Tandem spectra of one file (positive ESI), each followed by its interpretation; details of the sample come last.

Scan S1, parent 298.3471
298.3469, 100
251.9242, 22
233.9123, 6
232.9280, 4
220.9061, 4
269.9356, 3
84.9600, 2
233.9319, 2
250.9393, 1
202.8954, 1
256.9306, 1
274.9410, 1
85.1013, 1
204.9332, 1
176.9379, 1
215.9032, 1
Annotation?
No confident match or formula. Retention 789 s.

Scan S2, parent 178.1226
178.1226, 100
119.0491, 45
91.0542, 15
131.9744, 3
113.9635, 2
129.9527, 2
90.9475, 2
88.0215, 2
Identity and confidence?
Composition C11H16NO+; not identified further. Confidence 1.00. Retention 875 s.
Possible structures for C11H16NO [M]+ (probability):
trimethyl(phenacyl)azanium, C[N+](C)(C)CC(=O)c1ccccc1, p=0.51
not listed, p=0.49
Fragment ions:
m/z 91.0542 C7H7+ (loss of C4H9NO)
m/z 119.0491 C8H7O+ (loss of C3H9N)
m/z 178.1226 precursor

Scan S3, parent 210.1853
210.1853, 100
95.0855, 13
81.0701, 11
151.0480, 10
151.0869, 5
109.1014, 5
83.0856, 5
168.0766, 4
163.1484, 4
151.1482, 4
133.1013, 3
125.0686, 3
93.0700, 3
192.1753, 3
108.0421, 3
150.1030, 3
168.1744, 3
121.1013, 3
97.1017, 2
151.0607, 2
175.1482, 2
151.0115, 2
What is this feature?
Composition C13H24NO+; not identified further. Confidence 0.97. Retention 784 s.
Fragment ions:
m/z 81.0701 C6H9+
m/z 83.0856 C6H11+
m/z 93.0700 C7H9+
m/z 95.0855 C7H11+
m/z 97.1017 C7H13+
m/z 109.1014 C8H13+
m/z 133.1013 C10H13+ (loss of C3H11NO)
m/z 150.1030 C10H14O+•
m/z 151.1482 C11H19+ (loss of C2H5NO)
m/z 163.1484 C12H19+ (loss of CH5NO)
m/z 168.1744 C11H22N+ (loss of C2H2O)
m/z 175.1482 C13H19+ (loss of H2O + NH3)
m/z 192.1753 C13H22N+ (loss of H2O)
m/z 210.1853 precursor

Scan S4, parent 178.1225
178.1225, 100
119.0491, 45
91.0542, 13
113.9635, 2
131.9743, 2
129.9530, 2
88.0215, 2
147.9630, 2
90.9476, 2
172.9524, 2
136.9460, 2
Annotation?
Composition C11H16NO+; not identified further. Confidence 1.00. Retention 869 s.
Possible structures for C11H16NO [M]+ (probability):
trimethyl(phenacyl)azanium, C[N+](C)(C)CC(=O)c1ccccc1, p=0.50
not listed, p=0.50
Fragment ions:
m/z 91.0542 C7H7+ (loss of C4H9NO)
m/z 119.0491 C8H7O+ (loss of C3H9N)
m/z 178.1225 precursor

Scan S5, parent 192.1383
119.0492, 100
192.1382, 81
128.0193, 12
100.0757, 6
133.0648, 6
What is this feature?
Composition C12H18NO+; not identified further. Likely class: Benzene and substituted derivatives. Confidence 1.00. Retention 787 s.
Fragment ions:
m/z 100.0757 C5H10NO+ (loss of C7H8)
m/z 119.0492 C8H7O+ (loss of C4H11N)
m/z 133.0648 C9H9O+ (loss of C3H9N)
m/z 192.1382 precursor

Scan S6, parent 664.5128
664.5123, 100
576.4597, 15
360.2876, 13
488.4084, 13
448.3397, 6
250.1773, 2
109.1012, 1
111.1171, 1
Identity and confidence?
Unassigned. Retention 783 s.

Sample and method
Source given for the study: environmental samples
MS platform: Q Exactive
Preparation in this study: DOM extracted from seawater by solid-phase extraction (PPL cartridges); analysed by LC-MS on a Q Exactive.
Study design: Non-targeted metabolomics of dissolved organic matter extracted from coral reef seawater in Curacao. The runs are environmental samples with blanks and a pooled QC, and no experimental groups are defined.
Run details: extract: solid-phase extraction (PPL); method: Q Exactive LC-MS; material: coral reef seawater dissolved organic matter; setting: coral reef
Study: DOM - Curacao Coral Reef
Repository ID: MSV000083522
